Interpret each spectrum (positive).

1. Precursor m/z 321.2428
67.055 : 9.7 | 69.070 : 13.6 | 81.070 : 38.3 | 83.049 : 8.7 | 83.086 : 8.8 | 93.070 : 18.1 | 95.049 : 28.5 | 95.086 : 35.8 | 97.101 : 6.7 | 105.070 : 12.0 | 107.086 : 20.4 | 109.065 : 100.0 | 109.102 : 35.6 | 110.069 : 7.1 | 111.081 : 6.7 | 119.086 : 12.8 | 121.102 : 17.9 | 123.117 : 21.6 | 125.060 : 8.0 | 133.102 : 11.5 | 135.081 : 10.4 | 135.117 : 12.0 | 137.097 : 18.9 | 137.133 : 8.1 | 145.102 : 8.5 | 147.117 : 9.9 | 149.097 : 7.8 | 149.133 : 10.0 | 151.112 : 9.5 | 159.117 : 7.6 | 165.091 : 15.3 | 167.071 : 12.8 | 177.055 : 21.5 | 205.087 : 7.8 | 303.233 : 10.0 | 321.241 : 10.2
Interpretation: Ion formula C20H33O3+; adduct and structure open. Estimated probability 1.00. Retention time: 241 s.
Assigned peaks: 321.241: precursor; 303.233: C20H31O2+ loss of H2O; 167.071: C9H11O3+; 165.091: C10H13O2+; 159.117: C12H15+; 151.112: C10H15O+; 149.133: C11H17+; 149.097: C10H13O+; 147.117: C11H15+; 145.102: C11H13+; 137.133: C10H17+; 137.097: C9H13O+; 135.117: C10H15+; 135.081: C9H11O+; 133.102: C10H13+; 125.060: C7H9O2+; 123.117: C9H15+; 121.102: C9H13+; 119.086: C9H11+; 111.081: C7H11O+; 109.102: C8H13+; 109.065: C7H9O+; 107.086: C8H11+; 105.070: C8H9+; 97.101: C7H13+; 95.086: C7H11+; 95.049: C6H7O+; 93.070: C7H9+; 83.086: C6H11+; 83.049: C5H7O+; 81.070: C6H9+; 69.070: C5H9+; 67.055: C5H7+

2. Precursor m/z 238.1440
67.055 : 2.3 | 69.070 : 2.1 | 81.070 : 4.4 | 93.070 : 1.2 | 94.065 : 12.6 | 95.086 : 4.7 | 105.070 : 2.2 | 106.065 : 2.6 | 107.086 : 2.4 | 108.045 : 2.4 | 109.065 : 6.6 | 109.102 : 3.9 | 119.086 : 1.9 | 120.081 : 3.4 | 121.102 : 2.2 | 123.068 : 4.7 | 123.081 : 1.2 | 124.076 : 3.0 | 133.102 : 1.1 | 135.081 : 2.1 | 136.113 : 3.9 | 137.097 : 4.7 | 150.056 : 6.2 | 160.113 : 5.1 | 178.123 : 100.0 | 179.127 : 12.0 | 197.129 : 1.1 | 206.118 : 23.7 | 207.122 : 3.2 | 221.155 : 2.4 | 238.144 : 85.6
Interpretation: C13H20NO3+; most likely C13H19NO3 as [M+H]+. No structure assigned. Estimated probability 0.92. Retention time: 244 s.
Assigned peaks: 238.144: precursor; 206.118: C12H16NO2+ loss of CH4O; 178.123: C11H16NO+ loss of C2H4O2; 160.113: C11H14N+ loss of C2H6O3; 150.056: C8H8NO2+ loss of C5H12O; 137.097: C9H13O+; 109.065: C7H9O+; 95.086: C7H11+; 94.065: C6H8N+; 81.070: C6H9+

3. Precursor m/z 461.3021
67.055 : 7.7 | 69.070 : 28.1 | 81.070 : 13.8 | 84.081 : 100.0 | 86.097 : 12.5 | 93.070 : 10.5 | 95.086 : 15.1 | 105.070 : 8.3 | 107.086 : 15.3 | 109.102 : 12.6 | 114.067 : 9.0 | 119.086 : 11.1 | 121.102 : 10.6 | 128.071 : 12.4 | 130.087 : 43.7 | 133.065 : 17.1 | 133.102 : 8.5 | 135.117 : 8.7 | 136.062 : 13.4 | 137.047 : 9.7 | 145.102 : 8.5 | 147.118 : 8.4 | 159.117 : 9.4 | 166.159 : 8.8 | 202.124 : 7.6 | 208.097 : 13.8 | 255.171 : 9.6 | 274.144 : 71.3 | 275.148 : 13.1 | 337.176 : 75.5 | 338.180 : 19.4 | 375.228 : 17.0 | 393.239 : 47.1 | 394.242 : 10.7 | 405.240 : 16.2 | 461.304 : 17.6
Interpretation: C26H41N2O5+; most likely C26H40N2O5 as [M+H]+. No structure assigned. Estimated probability 0.86. Retention time: 242 s.
Assigned peaks: 461.304: precursor; 405.240: C22H33N2O5+ loss of C4H8; 393.239: C21H33N2O5+ loss of C5H8; 375.228: C21H31N2O4+ loss of C5H10O; 337.176: C17H25N2O5+; 274.144: C16H20NO3+; 255.171: C13H23N2O3+; 208.097: C11H14NO3+; 202.124: C13H16NO+; 166.159: C11H20N+; 159.117: C12H15+; 147.118: C11H15+; 145.102: C11H13+; 135.117: C10H15+; 133.102: C10H13+; 133.065: C9H9O+; 130.087: C6H12NO2+; 128.071: C6H10NO2+; 121.102: C9H13+; 119.086: C9H11+; 109.102: C8H13+; 107.086: C8H11+; 105.070: C8H9+; 95.086: C7H11+; 93.070: C7H9+; 86.097: C5H12N+; 84.081: C5H10N+; 81.070: C6H9+; 69.070: C5H9+; 67.055: C5H7+

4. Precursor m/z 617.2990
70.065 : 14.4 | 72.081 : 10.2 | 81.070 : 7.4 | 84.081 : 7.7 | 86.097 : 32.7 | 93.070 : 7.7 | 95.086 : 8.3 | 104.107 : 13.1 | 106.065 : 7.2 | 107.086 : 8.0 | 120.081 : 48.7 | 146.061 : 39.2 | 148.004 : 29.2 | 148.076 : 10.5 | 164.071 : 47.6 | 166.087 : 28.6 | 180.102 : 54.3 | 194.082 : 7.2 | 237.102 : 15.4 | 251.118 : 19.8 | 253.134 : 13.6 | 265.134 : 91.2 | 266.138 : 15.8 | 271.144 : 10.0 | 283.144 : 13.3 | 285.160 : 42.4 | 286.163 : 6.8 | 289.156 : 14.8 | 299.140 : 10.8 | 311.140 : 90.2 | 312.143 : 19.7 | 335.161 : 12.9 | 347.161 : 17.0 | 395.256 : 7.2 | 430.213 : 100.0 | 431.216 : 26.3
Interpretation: C34H41N4O7+; most likely C34H40N4O7 as [M+H]+. No structure assigned. Estimated probability 0.96. Retention time: 243 s.
Assigned peaks: 430.213: C26H28N3O3+; 347.161: C18H23N2O5+; 335.161: C17H23N2O5+; 311.140: C18H19N2O3+; 299.140: C17H19N2O3+; 289.156: C16H21N2O3+; 285.160: C17H21N2O2+; 283.144: C17H19N2O2+; 271.144: C16H19N2O2+; 265.134: C17H17N2O+; 253.134: C16H17N2O+; 251.118: C16H15N2O+; 237.102: C15H13N2O+; 194.082: C10H12NO3+; 180.102: C10H14NO2+; 166.087: C9H12NO2+; 164.071: C9H10NO2+; 148.076: C9H10NO+; 146.061: C9H8NO+; 120.081: C8H10N+; 107.086: C8H11+; 106.065: C7H8N+; 104.107: C5H14NO+; 95.086: C7H11+; 93.070: C7H9+; 86.097: C5H12N+; 84.081: C5H10N+; 81.070: C6H9+; 72.081: C4H10N+; 70.065: C4H8N+
Chance of each structure for C34H40N4O7 [M+H]+: C=CC1=C(C)C(Cc2[nH]c(C3c4[nH]c(Cc5[nH]c(C=O)c(C)c5CC)c(C)c4C(O)C3C(=O)O)c(CCC(=O)O)c2C)NC1=O (in silico), p=11%; none of these, p=89%

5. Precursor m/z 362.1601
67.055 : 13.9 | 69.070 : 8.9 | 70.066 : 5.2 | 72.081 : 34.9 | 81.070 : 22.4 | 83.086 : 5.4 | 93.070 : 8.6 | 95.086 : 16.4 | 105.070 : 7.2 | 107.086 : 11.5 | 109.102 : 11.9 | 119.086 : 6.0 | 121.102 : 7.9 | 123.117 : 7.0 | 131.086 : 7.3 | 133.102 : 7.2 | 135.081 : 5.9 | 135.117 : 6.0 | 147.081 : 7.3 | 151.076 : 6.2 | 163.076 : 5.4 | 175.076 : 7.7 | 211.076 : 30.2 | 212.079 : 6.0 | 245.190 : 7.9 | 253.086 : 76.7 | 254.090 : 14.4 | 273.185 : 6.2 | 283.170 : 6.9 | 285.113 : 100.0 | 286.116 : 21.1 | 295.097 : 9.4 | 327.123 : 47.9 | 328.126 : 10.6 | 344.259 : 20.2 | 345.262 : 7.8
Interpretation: Ion formula C19H24NO6+; adduct and structure open. Estimated probability 0.96. Retention time: 235 s.
Assigned peaks: 327.123: C19H19O5+ loss of H2O + NH3; 295.097: C18H15O4+ loss of CH9NO2; 285.113: C17H17O4+ loss of C2H7NO2; 253.086: C16H13O3+; 211.076: C14H11O2+; 175.076: C11H11O2+; 163.076: C10H11O2+; 151.076: C9H11O2+; 147.081: C10H11O+; 135.117: C10H15+; 135.081: C9H11O+; 133.102: C10H13+; 131.086: C10H11+; 123.117: C9H15+; 121.102: C9H13+; 119.086: C9H11+; 109.102: C8H13+; 107.086: C8H11+; 105.070: C8H9+; 95.086: C7H11+; 93.070: C7H9+; 83.086: C6H11+; 81.070: C6H9+; 69.070: C5H9+; 67.055: C5H7+

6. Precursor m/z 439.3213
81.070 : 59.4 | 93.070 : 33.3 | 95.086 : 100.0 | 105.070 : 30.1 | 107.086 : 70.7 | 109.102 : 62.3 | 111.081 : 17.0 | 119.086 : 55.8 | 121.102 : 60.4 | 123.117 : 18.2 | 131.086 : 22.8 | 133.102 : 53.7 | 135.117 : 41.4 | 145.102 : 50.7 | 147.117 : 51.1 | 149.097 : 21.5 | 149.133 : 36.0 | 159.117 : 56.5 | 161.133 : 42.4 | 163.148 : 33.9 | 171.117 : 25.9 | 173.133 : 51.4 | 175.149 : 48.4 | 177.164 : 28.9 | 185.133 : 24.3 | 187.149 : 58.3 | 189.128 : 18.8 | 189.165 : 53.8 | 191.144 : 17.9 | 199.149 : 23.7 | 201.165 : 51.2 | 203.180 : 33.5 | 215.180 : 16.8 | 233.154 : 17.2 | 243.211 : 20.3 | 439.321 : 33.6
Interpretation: Ion formula C29H43O3+; adduct and structure open. Estimated probability 0.99. Retention time: 258 s.
Assigned peaks: 439.321: precursor; 243.211: C18H27+; 233.154: C15H21O2+; 215.180: C16H23+; 203.180: C15H23+; 201.165: C15H21+; 199.149: C15H19+; 191.144: C13H19O+; 189.165: C14H21+; 189.128: C13H17O+; 187.149: C14H19+; 185.133: C14H17+; 177.164: C13H21+; 175.149: C13H19+; 173.133: C13H17+; 171.117: C13H15+; 163.148: C12H19+; 161.133: C12H17+; 159.117: C12H15+; 149.133: C11H17+; 149.097: C10H13O+; 147.117: C11H15+; 145.102: C11H13+; 135.117: C10H15+; 133.102: C10H13+; 131.086: C10H11+; 123.117: C9H15+; 121.102: C9H13+; 119.086: C9H11+; 111.081: C7H11O+; 109.102: C8H13+; 107.086: C8H11+; 105.070: C8H9+; 95.086: C7H11+; 93.070: C7H9+; 81.070: C6H9+

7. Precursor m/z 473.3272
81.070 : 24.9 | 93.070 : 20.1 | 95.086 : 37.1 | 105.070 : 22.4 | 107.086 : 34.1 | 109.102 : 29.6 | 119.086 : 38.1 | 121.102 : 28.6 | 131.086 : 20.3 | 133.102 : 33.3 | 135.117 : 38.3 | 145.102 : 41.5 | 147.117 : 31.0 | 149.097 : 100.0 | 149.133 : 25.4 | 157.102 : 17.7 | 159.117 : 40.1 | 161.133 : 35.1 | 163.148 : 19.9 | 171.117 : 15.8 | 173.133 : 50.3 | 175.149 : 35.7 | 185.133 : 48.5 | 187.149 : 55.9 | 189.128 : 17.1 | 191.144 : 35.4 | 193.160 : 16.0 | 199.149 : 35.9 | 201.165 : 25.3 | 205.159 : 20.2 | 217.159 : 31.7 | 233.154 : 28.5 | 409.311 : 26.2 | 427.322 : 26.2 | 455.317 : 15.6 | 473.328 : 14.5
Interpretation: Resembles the [M+H]+ spectrum of a known compound (C=C(C)C1CCC2(C(=O)O)CCC3(C)C(CCC4C5(C)CCC(=O)C(C)(C)C5C(O)CC43C)C12, m/z 471.3469); the precursor differs by +O -CH2. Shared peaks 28, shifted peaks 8. Ion C29H45O5+, neutral C29H44O5. The link is tentative. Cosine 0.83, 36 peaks. Retention time: 250 s.
Assigned peaks: 473.328: precursor; 455.317: C29H43O4+ loss of H2O; 409.311: C28H41O2+ loss of CH2O2 + H2O; 233.154: C15H21O2+; 217.159: C15H21O+; 205.159: C14H21O+; 201.165: C15H21+; 199.149: C15H19+; 193.160: C13H21O+; 191.144: C13H19O+; 189.128: C13H17O+; 187.149: C14H19+; 185.133: C14H17+; 175.149: C13H19+; 173.133: C13H17+; 171.117: C13H15+; 163.148: C12H19+; 161.133: C12H17+; 159.117: C12H15+; 157.102: C12H13+; 149.133: C11H17+; 149.097: C10H13O+; 147.117: C11H15+; 145.102: C11H13+; 135.117: C10H15+; 133.102: C10H13+; 131.086: C10H11+; 121.102: C9H13+; 119.086: C9H11+; 109.102: C8H13+; 107.086: C8H11+; 105.070: C8H9+; 95.086: C7H11+; 93.070: C7H9+; 81.070: C6H9+

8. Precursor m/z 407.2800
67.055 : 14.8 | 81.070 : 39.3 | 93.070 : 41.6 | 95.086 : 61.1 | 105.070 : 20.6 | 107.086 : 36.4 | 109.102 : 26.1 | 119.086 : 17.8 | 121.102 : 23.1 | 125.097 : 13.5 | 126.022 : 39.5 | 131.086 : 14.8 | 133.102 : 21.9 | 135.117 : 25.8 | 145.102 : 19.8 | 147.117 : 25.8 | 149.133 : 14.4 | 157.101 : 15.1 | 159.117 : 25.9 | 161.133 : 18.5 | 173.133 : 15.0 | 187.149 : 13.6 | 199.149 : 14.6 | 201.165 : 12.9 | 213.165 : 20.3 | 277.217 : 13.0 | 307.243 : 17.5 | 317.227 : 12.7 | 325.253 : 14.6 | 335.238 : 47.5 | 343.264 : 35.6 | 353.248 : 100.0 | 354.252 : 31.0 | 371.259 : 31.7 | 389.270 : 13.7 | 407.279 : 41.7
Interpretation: C24H39O5+; most likely C24H38O5 as [M+H]+. No structure assigned. Class: Steroids and steroid derivatives. Estimated probability 0.94. Retention time: 258 s.
Assigned peaks: 407.279: precursor; 389.270: C24H37O4+ loss of H2O; 371.259: C24H35O3+ loss of 2 H2O; 353.248: C24H33O2+ loss of 3 H2O; 343.264: C23H35O2+ loss of CH2O2 + H2O; 335.238: C24H31O+ loss of H8O4; 325.253: C23H33O+ loss of CH6O4; 317.227: C24H29+ loss of H10O5; 307.243: C23H31+; 277.217: C18H29O2+; 213.165: C16H21+; 201.165: C15H21+; 199.149: C15H19+; 187.149: C14H19+; 173.133: C13H17+; 161.133: C12H17+; 159.117: C12H15+; 157.101: C12H13+; 149.133: C11H17+; 147.117: C11H15+; 145.102: C11H13+; 135.117: C10H15+; 133.102: C10H13+; 131.086: C10H11+; 125.097: C8H13O+; 121.102: C9H13+; 119.086: C9H11+; 109.102: C8H13+; 107.086: C8H11+; 105.070: C8H9+; 95.086: C7H11+; 93.070: C7H9+; 81.070: C6H9+; 67.055: C5H7+
Chance of each structure for C24H38O5 [M+H]+: CC(CCC(=O)O)C1CCC2C3C(=O)C(O)C4CC(O)CCC4(C)C3CCC12C, p=14%; 3alpha,12beta-Dihydroxy-11-oxo-5beta-cholan-24-oic Acid, CC(CCC(=O)O)C1CCC2C3CCC4CC(O)CCC4(C)C3C(=O)C(O)C12C, p=6%; 7-Ketodeoxycholic acid, CC(CCC(=O)O)C1CCC2C3C(=O)CC4CC(O)CCC4(C)C3CC(O)C12C, p=4%; CC(CCC(=O)O)C1CCC2C3CCC4CC(O)CCC4(C)C3CC(=O)OC12C, p=4%; none of these, p=72%

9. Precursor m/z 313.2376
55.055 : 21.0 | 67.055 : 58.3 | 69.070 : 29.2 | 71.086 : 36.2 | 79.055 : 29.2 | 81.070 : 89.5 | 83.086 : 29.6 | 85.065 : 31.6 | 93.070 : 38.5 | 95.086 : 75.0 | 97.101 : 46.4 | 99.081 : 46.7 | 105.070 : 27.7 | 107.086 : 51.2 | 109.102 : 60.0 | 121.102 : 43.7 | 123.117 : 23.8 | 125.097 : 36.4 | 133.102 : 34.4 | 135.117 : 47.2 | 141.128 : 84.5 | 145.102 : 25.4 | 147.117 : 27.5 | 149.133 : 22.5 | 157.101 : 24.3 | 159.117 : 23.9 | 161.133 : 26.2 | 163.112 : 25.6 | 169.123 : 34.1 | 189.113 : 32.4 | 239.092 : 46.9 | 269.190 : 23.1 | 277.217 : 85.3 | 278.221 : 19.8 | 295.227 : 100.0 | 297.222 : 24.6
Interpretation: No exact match. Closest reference: FA 18:2;O ([M+H]+ 297.2424), shifted by +15.9949 (+O). 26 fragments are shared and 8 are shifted. Likely C18H32O4, observed as [M+H]+. The scaffold is a hypothesis. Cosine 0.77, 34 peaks. Retention time: 245 s.
Assigned peaks: 295.227: C18H31O3+ loss of H2O; 277.217: C18H29O2+ loss of 2 H2O; 189.113: C9H17O4+; 169.123: C10H17O2+; 163.112: C11H15O+; 161.133: C12H17+; 159.117: C12H15+; 149.133: C11H17+; 147.117: C11H15+; 145.102: C11H13+; 135.117: C10H15+; 133.102: C10H13+; 125.097: C8H13O+; 123.117: C9H15+; 121.102: C9H13+; 109.102: C8H13+; 107.086: C8H11+; 105.070: C8H9+; 99.081: C6H11O+; 97.101: C7H13+; 95.086: C7H11+; 93.070: C7H9+; 85.065: C5H9O+; 83.086: C6H11+; 81.070: C6H9+; 79.055: C6H7+; 71.086: C5H11+; 69.070: C5H9+; 67.055: C5H7+; 55.055: C4H7+

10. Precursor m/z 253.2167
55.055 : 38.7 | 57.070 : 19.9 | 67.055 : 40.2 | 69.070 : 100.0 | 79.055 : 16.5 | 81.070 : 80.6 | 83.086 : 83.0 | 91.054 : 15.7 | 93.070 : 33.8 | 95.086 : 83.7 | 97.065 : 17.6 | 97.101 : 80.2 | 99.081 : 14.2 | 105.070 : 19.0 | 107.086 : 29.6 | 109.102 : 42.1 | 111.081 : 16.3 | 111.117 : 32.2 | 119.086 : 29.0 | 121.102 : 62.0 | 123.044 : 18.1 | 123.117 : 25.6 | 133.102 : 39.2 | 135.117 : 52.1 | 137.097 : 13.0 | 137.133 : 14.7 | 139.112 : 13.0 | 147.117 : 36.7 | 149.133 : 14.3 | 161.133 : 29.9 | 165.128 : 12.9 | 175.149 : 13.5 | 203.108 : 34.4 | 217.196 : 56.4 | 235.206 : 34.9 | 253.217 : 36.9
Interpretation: Ion formula C16H29O2+; adduct and structure open. Class: Fatty Acyls. Estimated probability 1.00. Retention time: 232 s.
Assigned peaks: 253.217: precursor; 235.206: C16H27O+ loss of H2O; 217.196: C16H25+ loss of 2 H2O; 175.149: C13H19+ loss of C3H10O2; 165.128: C11H17O+ loss of C5H12O; 149.133: C11H17+; 139.112: C9H15O+; 137.133: C10H17+; 137.097: C9H13O+; 135.117: C10H15+; 133.102: C10H13+; 123.117: C9H15+; 121.102: C9H13+; 119.086: C9H11+; 111.117: C8H15+; 111.081: C7H11O+; 109.102: C8H13+; 107.086: C8H11+; 105.070: C8H9+; 99.081: C6H11O+; 97.101: C7H13+; 97.065: C6H9O+; 95.086: C7H11+; 93.070: C7H9+; 91.054: C7H7+; 83.086: C6H11+; 81.070: C6H9+; 79.055: C6H7+; 69.070: C5H9+; 67.055: C5H7+; 57.070: C4H9+; 55.055: C4H7+

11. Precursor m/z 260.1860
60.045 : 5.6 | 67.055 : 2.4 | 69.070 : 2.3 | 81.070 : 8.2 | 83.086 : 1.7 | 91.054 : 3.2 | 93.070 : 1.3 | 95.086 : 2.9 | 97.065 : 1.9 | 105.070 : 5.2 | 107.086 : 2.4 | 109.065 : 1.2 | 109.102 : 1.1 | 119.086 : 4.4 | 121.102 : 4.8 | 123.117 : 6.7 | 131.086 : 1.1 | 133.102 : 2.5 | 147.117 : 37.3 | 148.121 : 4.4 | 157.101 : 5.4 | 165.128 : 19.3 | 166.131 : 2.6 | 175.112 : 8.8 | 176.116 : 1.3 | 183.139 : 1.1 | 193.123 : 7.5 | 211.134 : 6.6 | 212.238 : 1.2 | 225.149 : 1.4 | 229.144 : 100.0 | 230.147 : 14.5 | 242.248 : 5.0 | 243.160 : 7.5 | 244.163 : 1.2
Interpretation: Ion formula C13H26NO4+; adduct and structure open. Estimated probability 1.00. Retention time: 261 s.
Assigned peaks: 243.160: C13H23O4+ loss of NH3; 229.144: C12H21O4+ loss of CH5N; 211.134: C12H19O3+ loss of CH7NO; 193.123: C12H17O2+ loss of CH9NO2; 175.112: C12H15O+ loss of CH11NO3; 165.128: C11H17O+ loss of C2H9NO3; 157.101: C12H13+; 147.117: C11H15+; 123.117: C9H15+; 121.102: C9H13+; 119.086: C9H11+; 105.070: C8H9+; 81.070: C6H9+

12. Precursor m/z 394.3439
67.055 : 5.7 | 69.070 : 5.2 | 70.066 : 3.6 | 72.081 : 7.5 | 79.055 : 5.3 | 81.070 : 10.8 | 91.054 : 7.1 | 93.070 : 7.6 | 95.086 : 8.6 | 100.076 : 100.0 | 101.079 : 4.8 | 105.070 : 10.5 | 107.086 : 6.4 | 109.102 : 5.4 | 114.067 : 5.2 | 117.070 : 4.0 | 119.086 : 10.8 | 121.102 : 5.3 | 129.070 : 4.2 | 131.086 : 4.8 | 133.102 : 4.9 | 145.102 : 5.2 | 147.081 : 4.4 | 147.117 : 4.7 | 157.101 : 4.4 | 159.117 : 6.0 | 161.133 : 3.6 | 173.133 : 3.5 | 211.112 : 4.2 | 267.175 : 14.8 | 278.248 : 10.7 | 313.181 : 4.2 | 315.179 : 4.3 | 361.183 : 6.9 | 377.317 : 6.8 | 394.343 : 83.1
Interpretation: C23H44N3O2+; most likely C23H43N3O2 as [M+H]+. No structure assigned. Estimated probability 0.77. Retention time: 255 s.
Assigned peaks: 394.343: precursor; 377.317: C23H41N2O2+ loss of NH3; 278.248: C18H32NO+; 211.112: C15H15O+; 159.117: C12H15+; 157.101: C12H13+; 147.117: C11H15+; 147.081: C10H11O+; 145.102: C11H13+; 133.102: C10H13+; 131.086: C10H11+; 129.070: C10H9+; 121.102: C9H13+; 119.086: C9H11+; 114.067: C4H8N3O+; 109.102: C8H13+; 107.086: C8H11+; 105.070: C8H9+; 100.076: C5H10NO+; 95.086: C7H11+; 93.070: C7H9+; 91.054: C7H7+; 81.070: C6H9+; 79.055: C6H7+; 72.081: C4H10N+; 69.070: C5H9+; 67.055: C5H7+
Chance of each structure for C23H43N3O2 [M+H]+: CCCCCC=CCC=CCCCC(=O)NCCCCNCCCNC(C)=O (in silico), p=14%; none of these, p=86%

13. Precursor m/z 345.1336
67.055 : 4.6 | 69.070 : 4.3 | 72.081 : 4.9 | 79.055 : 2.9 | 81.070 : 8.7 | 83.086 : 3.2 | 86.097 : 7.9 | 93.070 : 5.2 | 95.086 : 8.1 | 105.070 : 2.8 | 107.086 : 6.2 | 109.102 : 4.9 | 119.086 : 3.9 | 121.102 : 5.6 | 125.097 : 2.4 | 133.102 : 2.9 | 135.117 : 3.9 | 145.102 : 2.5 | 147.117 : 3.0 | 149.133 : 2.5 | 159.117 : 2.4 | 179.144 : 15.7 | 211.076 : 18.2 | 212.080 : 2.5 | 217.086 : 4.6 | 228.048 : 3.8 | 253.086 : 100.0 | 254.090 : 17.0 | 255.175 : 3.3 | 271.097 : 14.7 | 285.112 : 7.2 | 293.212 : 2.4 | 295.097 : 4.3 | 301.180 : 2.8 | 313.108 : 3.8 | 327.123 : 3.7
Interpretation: Ion formula C19H21O6+; adduct and structure open. Estimated probability 0.99. Retention time: 238 s.
Assigned peaks: 295.097: C18H15O4+ loss of CH6O2; 285.112: C17H17O4+ loss of C2H4O2; 271.097: C16H15O4+ loss of C3H6O2; 253.086: C16H13O3+ loss of C3H8O3; 217.086: C13H13O3+; 211.076: C14H11O2+; 121.102: C9H13+; 109.102: C8H13+; 107.086: C8H11+; 95.086: C7H11+; 93.070: C7H9+; 81.070: C6H9+; 69.070: C5H9+; 67.055: C5H7+

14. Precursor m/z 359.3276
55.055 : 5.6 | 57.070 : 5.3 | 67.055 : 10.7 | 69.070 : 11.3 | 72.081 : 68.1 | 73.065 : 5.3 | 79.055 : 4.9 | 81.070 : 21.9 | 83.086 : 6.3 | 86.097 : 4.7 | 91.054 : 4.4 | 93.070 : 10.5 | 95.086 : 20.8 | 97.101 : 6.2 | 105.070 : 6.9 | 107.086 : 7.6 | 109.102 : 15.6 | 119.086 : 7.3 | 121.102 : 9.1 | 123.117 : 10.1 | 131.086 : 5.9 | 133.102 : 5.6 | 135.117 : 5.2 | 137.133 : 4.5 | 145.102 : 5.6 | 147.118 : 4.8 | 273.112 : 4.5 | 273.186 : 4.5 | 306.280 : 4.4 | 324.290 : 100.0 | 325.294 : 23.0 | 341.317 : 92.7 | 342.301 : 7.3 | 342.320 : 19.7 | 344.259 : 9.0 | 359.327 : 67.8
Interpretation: C20H43N2O3+; most likely C20H42N2O3 as [M+H]+. No structure assigned. Estimated probability 0.97. Retention time: 240 s.
Assigned peaks: 359.327: precursor; 342.301: C20H40NO3+ loss of NH3; 341.317: C20H41N2O2+ loss of H2O; 324.290: C20H38NO2+ loss of H2O + NH3; 306.280: C20H36NO+ loss of 2 H2O + NH3; 147.118: C11H15+; 145.102: C11H13+; 137.133: C10H17+; 135.117: C10H15+; 133.102: C10H13+; 131.086: C10H11+; 123.117: C9H15+; 121.102: C9H13+; 119.086: C9H11+; 109.102: C8H13+; 107.086: C8H11+; 105.070: C8H9+; 97.101: C7H13+; 95.086: C7H11+; 93.070: C7H9+; 91.054: C7H7+; 86.097: C5H12N+; 83.086: C6H11+; 81.070: C6H9+; 79.055: C6H7+; 73.065: C4H9O+; 72.081: C4H10N+; 69.070: C5H9+; 67.055: C5H7+; 57.070: C4H9+; 55.055: C4H7+
Chance of each structure for C20H42N2O3 [M+H]+: NCCCCNC(=O)CCCCCCCCC(O)CCCCCCO (in silico), p=9%; NCCCCNC(=O)CCCCCCCC(O)CCCCCCCO (in silico), p=7%; none of these, p=84%

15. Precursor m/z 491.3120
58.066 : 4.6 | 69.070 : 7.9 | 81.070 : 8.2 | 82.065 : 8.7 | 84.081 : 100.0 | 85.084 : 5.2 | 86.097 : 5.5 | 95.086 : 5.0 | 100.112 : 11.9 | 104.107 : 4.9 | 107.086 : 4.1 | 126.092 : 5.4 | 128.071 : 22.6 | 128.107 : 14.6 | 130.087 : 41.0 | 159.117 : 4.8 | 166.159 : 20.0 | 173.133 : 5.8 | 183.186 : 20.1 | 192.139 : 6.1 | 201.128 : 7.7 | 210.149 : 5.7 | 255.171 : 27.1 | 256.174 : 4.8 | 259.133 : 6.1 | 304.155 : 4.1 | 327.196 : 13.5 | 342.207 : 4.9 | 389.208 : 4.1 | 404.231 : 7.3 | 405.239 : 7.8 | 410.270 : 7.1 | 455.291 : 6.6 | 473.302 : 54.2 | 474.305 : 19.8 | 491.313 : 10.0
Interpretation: Best ion formula, uncertain: C27H43N2O6+. Estimated probability 0.77. Retention time: 238 s.
Assigned peaks: 491.313: precursor; 473.302: C27H41N2O5+ loss of H2O; 455.291: C27H39N2O4+ loss of 2 H2O; 410.270: C26H36NO3+ loss of CH7NO3; 405.239: C22H33N2O5+ loss of C5H10O; 389.208: C21H29N2O5+; 342.207: C21H28NO3+; 327.196: C21H27O3+; 304.155: C17H22NO4+; 259.133: C16H19O3+; 255.171: C13H23N2O3+; 210.149: C12H20NO2+; 201.128: C14H17O+; 192.139: C12H18NO+; 183.186: C11H23N2+; 173.133: C13H17+; 166.159: C11H20N+; 159.117: C12H15+; 130.087: C6H12NO2+; 128.107: C7H14NO+; 128.071: C6H10NO2+; 126.092: C7H12NO+; 107.086: C8H11+; 104.107: C5H14NO+; 100.112: C6H14N+; 95.086: C7H11+; 86.097: C5H12N+; 84.081: C5H10N+; 82.065: C5H8N+; 81.070: C6H9+; 69.070: C5H9+; 58.066: C3H8N+

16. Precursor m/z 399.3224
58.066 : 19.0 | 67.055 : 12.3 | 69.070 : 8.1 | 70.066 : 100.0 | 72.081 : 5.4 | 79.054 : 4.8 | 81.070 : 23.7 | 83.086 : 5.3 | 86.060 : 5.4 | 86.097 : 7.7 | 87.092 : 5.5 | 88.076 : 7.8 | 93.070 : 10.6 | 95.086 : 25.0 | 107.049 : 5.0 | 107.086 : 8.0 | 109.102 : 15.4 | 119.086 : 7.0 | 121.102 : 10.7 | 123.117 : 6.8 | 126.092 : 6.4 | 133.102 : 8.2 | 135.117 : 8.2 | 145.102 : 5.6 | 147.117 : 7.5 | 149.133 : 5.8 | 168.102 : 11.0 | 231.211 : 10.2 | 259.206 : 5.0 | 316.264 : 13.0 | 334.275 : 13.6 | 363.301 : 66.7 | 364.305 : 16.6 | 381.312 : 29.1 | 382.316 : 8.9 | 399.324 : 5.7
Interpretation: C22H43N2O4+; most likely C22H42N2O4 as [M+H]+. No structure assigned. Estimated probability 0.92. Retention time: 233 s.
Assigned peaks: 399.324: precursor; 381.312: C22H41N2O3+ loss of H2O; 363.301: C22H39N2O2+ loss of 2 H2O; 334.275: C21H36NO2+ loss of CH7NO2; 316.264: C21H34NO+ loss of CH9NO3; 168.102: C9H14NO2+; 149.133: C11H17+; 147.117: C11H15+; 145.102: C11H13+; 135.117: C10H15+; 133.102: C10H13+; 126.092: C7H12NO+; 123.117: C9H15+; 121.102: C9H13+; 119.086: C9H11+; 109.102: C8H13+; 107.086: C8H11+; 107.049: C7H7O+; 95.086: C7H11+; 93.070: C7H9+; 88.076: C4H10NO+; 87.092: C4H11N2+; 86.097: C5H12N+; 86.060: C4H8NO+; 83.086: C6H11+; 81.070: C6H9+; 79.054: C6H7+; 72.081: C4H10N+; 70.066: C4H8N+; 69.070: C5H9+; 67.055: C5H7+; 58.066: C3H8N+

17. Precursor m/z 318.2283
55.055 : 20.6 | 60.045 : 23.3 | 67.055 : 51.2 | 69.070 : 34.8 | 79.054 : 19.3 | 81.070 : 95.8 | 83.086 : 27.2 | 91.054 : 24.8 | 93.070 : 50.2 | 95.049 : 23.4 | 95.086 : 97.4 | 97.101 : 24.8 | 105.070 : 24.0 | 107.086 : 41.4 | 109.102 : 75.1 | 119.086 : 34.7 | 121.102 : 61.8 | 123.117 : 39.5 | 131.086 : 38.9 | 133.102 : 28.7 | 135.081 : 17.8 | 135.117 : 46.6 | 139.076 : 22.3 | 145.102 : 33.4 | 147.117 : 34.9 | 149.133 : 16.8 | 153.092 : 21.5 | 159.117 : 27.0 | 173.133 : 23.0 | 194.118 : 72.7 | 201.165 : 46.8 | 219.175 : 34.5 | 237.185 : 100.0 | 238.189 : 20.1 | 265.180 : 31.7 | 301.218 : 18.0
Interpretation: Ion formula C16H32NO5+; adduct and structure open. Estimated probability 1.00. Retention time: 239 s.
Assigned peaks: 265.180: C16H25O3+ loss of 2 H2O + NH3; 237.185: C15H25O2+ loss of CH7NO3; 219.175: C15H23O+ loss of CH9NO4; 201.165: C15H21+; 173.133: C13H17+; 159.117: C12H15+; 153.092: C9H13O2+; 149.133: C11H17+; 147.117: C11H15+; 145.102: C11H13+; 139.076: C8H11O2+; 135.117: C10H15+; 135.081: C9H11O+; 133.102: C10H13+; 131.086: C10H11+; 123.117: C9H15+; 121.102: C9H13+; 119.086: C9H11+; 109.102: C8H13+; 107.086: C8H11+; 105.070: C8H9+; 97.101: C7H13+; 95.086: C7H11+; 95.049: C6H7O+; 93.070: C7H9+; 91.054: C7H7+; 83.086: C6H11+; 81.070: C6H9+; 79.054: C6H7+; 69.070: C5H9+; 67.055: C5H7+; 55.055: C4H7+

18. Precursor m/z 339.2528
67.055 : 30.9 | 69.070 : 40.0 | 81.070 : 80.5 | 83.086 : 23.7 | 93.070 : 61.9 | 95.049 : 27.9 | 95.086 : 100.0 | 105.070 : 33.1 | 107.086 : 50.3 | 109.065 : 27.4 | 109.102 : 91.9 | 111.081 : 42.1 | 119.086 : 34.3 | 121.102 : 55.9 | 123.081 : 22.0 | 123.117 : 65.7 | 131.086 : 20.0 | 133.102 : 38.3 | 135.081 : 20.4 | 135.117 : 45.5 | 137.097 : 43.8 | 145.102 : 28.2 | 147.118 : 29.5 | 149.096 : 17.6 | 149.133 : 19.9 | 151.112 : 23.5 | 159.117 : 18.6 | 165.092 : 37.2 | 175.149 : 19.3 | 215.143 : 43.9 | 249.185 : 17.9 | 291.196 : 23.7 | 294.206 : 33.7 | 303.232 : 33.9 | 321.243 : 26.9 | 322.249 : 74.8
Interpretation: Ion formula C20H35O4+; adduct and structure open. Estimated probability 1.00. Retention time: 239 s.
Assigned peaks: 321.243: C20H33O3+ loss of H2O; 303.232: C20H31O2+ loss of 2 H2O; 291.196: C18H27O3+ loss of C2H8O; 249.185: C16H25O2+ loss of C4H10O2; 175.149: C13H19+; 165.092: C10H13O2+; 159.117: C12H15+; 151.112: C10H15O+; 149.133: C11H17+; 149.096: C10H13O+; 147.118: C11H15+; 145.102: C11H13+; 137.097: C9H13O+; 135.117: C10H15+; 135.081: C9H11O+; 133.102: C10H13+; 131.086: C10H11+; 123.117: C9H15+; 123.081: C8H11O+; 121.102: C9H13+; 119.086: C9H11+; 111.081: C7H11O+; 109.102: C8H13+; 109.065: C7H9O+; 107.086: C8H11+; 105.070: C8H9+; 95.086: C7H11+; 95.049: C6H7O+; 93.070: C7H9+; 83.086: C6H11+; 81.070: C6H9+; 69.070: C5H9+; 67.055: C5H7+

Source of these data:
Organism or sample type: Mus musculus
MS platform: Q-Exactive
Study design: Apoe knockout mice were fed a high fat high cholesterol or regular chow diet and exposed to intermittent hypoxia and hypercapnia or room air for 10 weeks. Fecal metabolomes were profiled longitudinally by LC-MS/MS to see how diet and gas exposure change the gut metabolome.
Genotype: Apoe knockout
Material: feces
Data set: ApoEKO IHC mousegut
